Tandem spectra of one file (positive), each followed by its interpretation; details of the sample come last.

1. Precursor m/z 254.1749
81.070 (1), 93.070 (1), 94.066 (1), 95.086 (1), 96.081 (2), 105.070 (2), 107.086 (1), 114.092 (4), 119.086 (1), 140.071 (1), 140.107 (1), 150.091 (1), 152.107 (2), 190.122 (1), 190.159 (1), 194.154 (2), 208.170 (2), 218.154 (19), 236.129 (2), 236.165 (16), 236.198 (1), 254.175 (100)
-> Ion C14H24NO3+, likely [M+H]+ of C14H23NO3; structure open. Confidence 0.84. tR 3.6 min.
Annotated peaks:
81.070 C6H9+
93.070 C7H9+
94.066 C6H8N+
95.086 C7H11+
96.081 C6H10N+
105.070 C8H9+
107.086 C8H11+
114.092 C6H12NO+
119.086 C9H11+
140.071 C7H10NO2+
140.107 C8H14NO+
150.091 C9H12NO+
152.107 C9H14NO+
190.159 C13H20N+ (loss of CH2O2 + H2O)
194.154 C12H20NO+ (loss of C2H4O2)
208.170 C13H22NO+ (loss of CH2O2)
218.154 C14H20NO+ (loss of 2 H2O)
236.165 C14H22NO2+ (loss of H2O)
254.175 C14H24NO3+ (precursor)

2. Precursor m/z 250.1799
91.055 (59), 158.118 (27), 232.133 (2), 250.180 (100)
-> Ion C15H24NO2+, likely [M]+ of C15H24NO2; structure open. Confidence 0.91. tR 3.6 min.
Chance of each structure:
C[N+](C)(CCCCCC(=O)O)Cc1ccccc1 as [M]+ (in silico) (0.21)
8-(benzylamino)octanoic acid, O=C(O)CCCCCCCNCc1ccccc1 as [M+H]+ (0.03)
other (0.76)
Annotated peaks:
91.055 C7H7+
158.118 C8H16NO2+ (loss of C7H8)
250.180 C15H24NO2+ (precursor)

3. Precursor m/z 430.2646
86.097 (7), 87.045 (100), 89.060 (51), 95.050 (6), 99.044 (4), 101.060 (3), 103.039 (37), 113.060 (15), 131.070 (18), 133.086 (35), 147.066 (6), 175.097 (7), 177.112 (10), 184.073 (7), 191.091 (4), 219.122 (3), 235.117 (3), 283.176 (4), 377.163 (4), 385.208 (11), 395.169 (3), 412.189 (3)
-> Ion C18H40NO10+, likely [M+NH4]+ of C18H36O10; structure open. Likely class: Organooxygen compounds. Confidence 0.93. tR 3.6 min.
Chance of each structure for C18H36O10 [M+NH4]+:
COC(=O)CCOCCOCCOCCOCCOCCOCCOCCO (0.10)
O=C(O)CCCOCCOCCOCCOCCOCCOCCOCCO (in silico) (0.06)
CC(=O)C(O)COCCOCCOCCOCCOCCOCCOCCO (in silico) (0.03)
other (0.81)
Annotated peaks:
87.045 C4H7O2+
89.060 C4H9O2+
95.050 C6H7O+
103.039 C4H7O3+
113.060 C6H9O2+
131.070 C6H11O3+
147.066 C6H11O4+
175.097 C8H15O4+
177.112 C8H17O4+
283.176 C12H27O7+
385.208 C16H33O10+ (loss of C2H7N)

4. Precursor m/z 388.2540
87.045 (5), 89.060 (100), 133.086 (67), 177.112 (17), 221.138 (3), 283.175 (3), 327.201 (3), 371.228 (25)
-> Octaethylene glycol, OCCOCCOCCOCCOCCOCCOCCOCCO; C16H34O9, [M+NH4]+. No standard was run. Confidence 0.91. tR 3.6 min.
Chance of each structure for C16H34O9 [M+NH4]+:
Octaethylene glycol, OCCOCCOCCOCCOCCOCCOCCOCCO (0.91)
other (0.09)
Annotated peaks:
87.045 C4H7O2+
89.060 C4H9O2+ (*CCOCCO)
177.112 C8H17O4+ (*CCOCCOCCOCCO)
371.228 C16H35O9+ (loss of NH3)

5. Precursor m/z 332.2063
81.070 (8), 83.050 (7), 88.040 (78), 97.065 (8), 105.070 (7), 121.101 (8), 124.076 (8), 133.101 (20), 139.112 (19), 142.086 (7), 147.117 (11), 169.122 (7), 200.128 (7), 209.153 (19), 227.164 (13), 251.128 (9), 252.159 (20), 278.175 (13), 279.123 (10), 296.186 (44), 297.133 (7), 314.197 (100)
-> Ion C16H30NO6+, likely [M+H]+ of C16H29NO6; structure open. Confidence 0.96. tR 3.7 min.
Annotated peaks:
81.070 C6H9+
83.050 C5H7O+
88.040 C3H6NO2+
97.065 C6H9O+
105.070 C8H9+
124.076 C7H10NO+
139.112 C9H15O+
142.086 C7H12NO2+
147.117 C11H15+
169.122 C10H17O2+
200.128 C10H18NO3+
209.153 C13H21O2+
227.164 C13H23O3+
251.128 C14H19O4+ (loss of C2H11NO2)
252.159 C14H22NO3+ (loss of C2H8O3)
278.175 C16H24NO3+ (loss of 3 H2O)
296.186 C16H26NO4+ (loss of 2 H2O)
314.197 C16H28NO5+ (loss of H2O)

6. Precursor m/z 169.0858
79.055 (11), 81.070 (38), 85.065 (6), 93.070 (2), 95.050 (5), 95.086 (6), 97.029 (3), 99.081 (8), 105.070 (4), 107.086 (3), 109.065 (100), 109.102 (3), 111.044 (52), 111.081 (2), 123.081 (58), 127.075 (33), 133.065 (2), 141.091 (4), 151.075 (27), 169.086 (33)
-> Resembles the [M+H-H2O]+ spectrum of 3-hydroxy-4,6-nonadienoic acid (CCC=CC=CC(O)CC(=O)O, m/z 153.0910); the precursor differs by +O. 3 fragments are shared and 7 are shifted. That gives C9H13O3+. Treat the relationship as a lead only. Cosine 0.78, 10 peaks. tR 3.7 min.
Annotated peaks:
79.055 C6H7+ (loss of C3H6O3)
81.070 C6H9+ (loss of C3H4O3)
93.070 C7H9+ (loss of C2H4O3)
95.050 C6H7O+ (loss of C3H6O2)
105.070 C8H9+ (loss of CH2O2 + H2O)
107.086 C8H11+ (loss of CH2O3)
109.065 C7H9O+ (loss of C2H4O2)
111.044 C6H7O2+ (loss of C3H6O)
111.081 C7H11O+ (loss of C2H2O2)
127.075 C7H11O2+ (loss of C2H2O)
133.065 C9H9O+ (loss of 2 H2O)
151.075 C9H11O2+ (loss of H2O)
169.086 C9H13O3+ (precursor)

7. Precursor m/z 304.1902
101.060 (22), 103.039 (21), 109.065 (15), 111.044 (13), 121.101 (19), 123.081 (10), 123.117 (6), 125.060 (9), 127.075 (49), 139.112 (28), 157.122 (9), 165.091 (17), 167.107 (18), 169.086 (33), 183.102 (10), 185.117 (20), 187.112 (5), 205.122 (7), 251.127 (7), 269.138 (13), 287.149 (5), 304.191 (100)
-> Ion formula C18H26NO3+; adduct and structure open. Confidence 0.98. tR 3.7 min.
Annotated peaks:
101.060 C5H9O2+
103.039 C4H7O3+
109.065 C7H9O+
111.044 C6H7O2+
123.117 C9H15+
125.060 C7H9O2+
127.075 C7H11O2+
139.112 C9H15O+
157.122 C9H17O2+
165.091 C10H13O2+
167.107 C10H15O2+
169.086 C9H13O3+
183.102 C10H15O3+
185.117 C10H17O3+
187.112 C13H15O+
205.122 C13H17O2+ (loss of C5H9NO)
304.191 C18H26NO3+ (precursor)

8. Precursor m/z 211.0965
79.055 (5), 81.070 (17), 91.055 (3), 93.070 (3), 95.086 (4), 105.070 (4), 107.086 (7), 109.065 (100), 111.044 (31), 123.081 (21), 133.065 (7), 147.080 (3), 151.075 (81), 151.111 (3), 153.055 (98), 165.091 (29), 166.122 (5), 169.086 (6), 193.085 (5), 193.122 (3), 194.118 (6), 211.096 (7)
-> Ion C11H15O4+, likely [M+H]+ of C11H14O4; structure open. Confidence 0.97. tR 3.7 min.
Annotated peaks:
79.055 C6H7+
81.070 C6H9+
95.086 C7H11+
107.086 C8H11+
109.065 C7H9O+
111.044 C6H7O2+
133.065 C9H9O+ (loss of C2H6O3)
151.075 C9H11O2+ (loss of C2H4O2)
153.055 C8H9O3+ (loss of C3H6O)
165.091 C10H13O2+ (loss of CH2O2)
169.086 C9H13O3+ (loss of C2H2O)
211.096 C11H15O4+ (precursor)

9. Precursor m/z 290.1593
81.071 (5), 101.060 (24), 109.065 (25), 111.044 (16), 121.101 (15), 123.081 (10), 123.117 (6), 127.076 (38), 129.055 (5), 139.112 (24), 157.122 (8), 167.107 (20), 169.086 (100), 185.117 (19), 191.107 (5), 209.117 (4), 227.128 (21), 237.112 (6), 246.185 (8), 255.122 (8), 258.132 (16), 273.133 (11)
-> Ion formula C13H24NO6+; adduct and structure open. Confidence 0.99. tR 3.7 min.
Annotated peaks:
81.071 C6H9+
101.060 C5H9O2+
109.065 C7H9O+
111.044 C6H7O2+
123.117 C9H15+
127.076 C7H11O2+
129.055 C6H9O3+
139.112 C9H15O+
157.122 C9H17O2+
167.107 C10H15O2+
169.086 C9H13O3+
185.117 C10H17O3+
191.107 C12H15O2+ (loss of CH9NO4)
209.117 C12H17O3+ (loss of CH7NO3)
227.128 C12H19O4+ (loss of CH5NO2)
237.112 C13H17O4+ (loss of 2 H2O + NH3)

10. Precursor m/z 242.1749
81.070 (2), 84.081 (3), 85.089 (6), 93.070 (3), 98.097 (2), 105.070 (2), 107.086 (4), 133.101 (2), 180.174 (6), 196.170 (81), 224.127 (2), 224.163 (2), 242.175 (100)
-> Ion C13H24NO3+, likely [M+H]+ of C13H23NO3; structure open. Confidence 0.83. tR 3.7 min.
Annotated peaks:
107.086 C8H11+
180.174 C12H22N+ (loss of CH2O3)
196.170 C12H22NO+ (loss of CH2O2)
242.175 C13H24NO3+ (precursor)

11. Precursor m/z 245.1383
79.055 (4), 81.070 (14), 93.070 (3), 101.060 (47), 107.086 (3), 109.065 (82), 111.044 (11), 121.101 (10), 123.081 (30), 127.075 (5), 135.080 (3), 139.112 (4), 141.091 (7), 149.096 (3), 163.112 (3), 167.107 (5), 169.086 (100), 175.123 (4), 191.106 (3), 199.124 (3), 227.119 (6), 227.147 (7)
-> Ion formula C12H21O5+; adduct and structure open. Confidence 0.98. tR 3.7 min.
Annotated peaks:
81.070 C6H9+
101.060 C5H9O2+
109.065 C7H9O+
111.044 C6H7O2+
127.075 C7H11O2+
139.112 C9H15O+
141.091 C8H13O2+
167.107 C10H15O2+ (loss of C2H6O3)
169.086 C9H13O3+ (loss of C3H8O2)

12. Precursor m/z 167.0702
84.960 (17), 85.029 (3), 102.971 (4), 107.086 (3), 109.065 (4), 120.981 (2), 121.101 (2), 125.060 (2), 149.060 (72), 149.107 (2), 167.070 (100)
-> Ion formula C9H11O3+; adduct and structure open. May be an in-source fragment. Confidence 1.00. tR 3.8 min.
Annotated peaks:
85.029 C4H5O2+ (loss of C5H6O)
109.065 C7H9O+ (loss of C2H2O2)
149.060 C9H9O2+ (loss of H2O)
167.070 C9H11O3+ (precursor)

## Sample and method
Source given for the study: environmental samples
Mass spectrometer: Q Exactive
Study design: Twenty-five common xenobiotics were spiked at several amounts into coastal seawater and stored at pH 2 or pH 7 for 20 h. Samples were then extracted on PPL resin to test extraction efficiency and possible hydrolytic degradation.
Preparation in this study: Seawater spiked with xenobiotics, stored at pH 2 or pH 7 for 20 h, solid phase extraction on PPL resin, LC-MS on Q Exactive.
Setting: coastal seawater pier
Material: seawater extracted on PPL resin
Dose: 1 ng
Treatment: xenobiotic mix spike
Storage ph: 7
Time: 20 h
Data set: Ocean Xenobiotoc PPL Extraction Efficiency Experiment
Keywords: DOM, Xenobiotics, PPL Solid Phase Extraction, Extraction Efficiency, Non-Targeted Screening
